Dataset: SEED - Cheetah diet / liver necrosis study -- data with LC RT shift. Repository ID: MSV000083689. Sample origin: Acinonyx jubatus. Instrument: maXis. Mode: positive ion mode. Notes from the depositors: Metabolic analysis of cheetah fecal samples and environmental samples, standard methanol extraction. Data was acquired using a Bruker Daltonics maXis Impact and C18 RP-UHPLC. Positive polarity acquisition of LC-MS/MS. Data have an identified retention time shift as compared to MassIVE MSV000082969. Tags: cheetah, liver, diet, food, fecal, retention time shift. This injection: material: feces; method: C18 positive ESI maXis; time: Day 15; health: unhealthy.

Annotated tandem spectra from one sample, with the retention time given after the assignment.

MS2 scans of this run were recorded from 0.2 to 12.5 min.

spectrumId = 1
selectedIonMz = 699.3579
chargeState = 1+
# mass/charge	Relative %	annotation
86.0964	10	C5H12N+
110.0705	19	C5H8N3+
141.0672	16	C3H10FN2O3+
158.0920	100	C6H12N3O2+
159.0927	14
180.1020	21	C10H14NO2+
186.0876	82	C7H12N3O3+
199.1089	10
227.1046	16
239.1122	12
240.1313	19	C12H16F2N3+
249.0967	11
282.1421	15	C14H18F2N3O+
299.1729	55
356.1439	39
379.2121	11	C22H27N4O2+
386.1855	12	C24H24N3O2+
404.1934	24	C25H24F2N3+
455.2139	13
456.2181	17
550.2718	20
696.3536	13
END
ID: Ion C38H45F2N8O3+; neutral C38H44F2N8O3, RDBE 20; structure open. tR 4.2 min.

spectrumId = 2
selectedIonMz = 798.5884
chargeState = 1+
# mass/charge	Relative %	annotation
309.2581	8	C23H33+
337.2532	3
355.2643	16	C24H35O2+
356.2663	4
373.2744	32	C24H37O3+
374.2783	9
391.2848	35	C24H39O4+
392.2890	11
401.2542	4	C21H37O7+
410.2586	6
410.7603	3
413.2670	100	C26H37O4+
414.2699	9
431.2776	3
605.3958	8
605.8984	6
606.4002	2
END
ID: Ion formula C48H80NO8+; adduct and structure open. This ion alone may not settle the call. Confidence 0.94. tR 6.1 min.

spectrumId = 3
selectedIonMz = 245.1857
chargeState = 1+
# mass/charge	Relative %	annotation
69.0703	8	C5H9+
70.0654	5	C4H8N+
84.0813	5	C5H10N+
86.0968	100	C5H12N+
87.1018	5
91.0552	9	C7H7+
93.0700	4
95.0610	2
95.0869	2
103.0555	5
106.0665	2
110.0730	5
118.0620	3
119.0489	7	C8H7O+
120.0812	16	C8H10N+
121.0832	2
132.1031	4
136.0749	17
157.1078	4
172.1112	5
200.1122	2
217.1349	2
END
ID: C12H25N2O3+; most likely C12H24N2O3 as [M+H]+. No structure assigned. Confidence 0.98. tR 3.2 min.

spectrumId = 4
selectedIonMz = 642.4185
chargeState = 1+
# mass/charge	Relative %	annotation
86.0968	65	C5H12N+
101.0704	17	C4H9N2O+
131.1167	26
157.1333	60	C8H17N2O+
175.0396	24	C10H7O3+
183.1108	16	C7H13N5O+•
185.1283	87	C9H17N2O2+
200.1397	31	C9H18N3O2+
207.0656	36
227.1734	17
228.1325	35	C8H16N6O2+•
242.1499	100	C11H20N3O3+
243.1540	24
298.2141	44
299.2172	17
315.2384	32	C15H31N4O3+
327.2028	40
341.2151	18	C11H29N6O6+
345.2120	20
412.2597	16
426.2741	53	C22H38N2O6+•
525.3375	33	C25H45N6O6+
END
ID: C30H56N7O8+; most likely C30H55N7O8 as [M+H]+. No structure assigned. Confidence 0.98. tR 4.1 min.

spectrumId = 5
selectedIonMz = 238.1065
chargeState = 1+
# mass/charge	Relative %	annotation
84.0825	3
91.0542	22	C7H7+
95.0514	5
103.0524	3
107.0499	4
119.0481	36
120.0540	4
120.0800	3
121.0652	5	C8H9O+
123.0445	29	C7H7O2+
135.0034	4
136.0754	100	C8H10NO+
137.0605	3
137.0799	9
144.9946	2
147.0438	8	C9H7O2+ (loss of C3H9NO2)
153.0539	3
159.0923	3
165.0545	25	C9H9O3+ (loss of C3H7NO)
174.0417	2
182.0786	4
END
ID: C12H16NO4+; most likely C12H15NO4 as [M+H]+. No structure assigned. Confidence 0.98. tR 3.4 min.
Structure candidates for C12H15NO4 [M+H]+, most likely first: 3-(4-hydroxyphenyl)-2-(propanoylamino)propanoic acid, CCC(=O)NC(Cc1ccc(O)cc1)C(=O)O: 30% | other: 70%

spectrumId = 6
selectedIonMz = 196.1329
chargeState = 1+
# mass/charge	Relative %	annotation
79.0536	6	C6H7+
81.0674	12
91.0543	17	C7H7+
94.0417	10	C6H6O+•
95.0852	8	C7H11+
106.0639	5
107.0504	23
107.0840	17
108.0803	10	C7H10N+ (loss of C4H8O2)
109.0650	100	C7H9O+ (loss of C4H9NO)
109.1019	33	C8H13+ (loss of C3H5NO2)
110.0687	8
119.0850	16	C9H11+ (loss of C2H7NO2)
134.0379	6
135.0438	42
136.0734	5
136.1117	31	C9H14N+ (loss of C2H4O2)
137.0953	42	C9H13O+ (loss of C2H5NO)
154.1227	46	C9H16NO+ (loss of C2H2O)
END
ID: Ion formula C11H18NO2+; adduct and structure open. Confidence 1.00. tR 3.9 min.
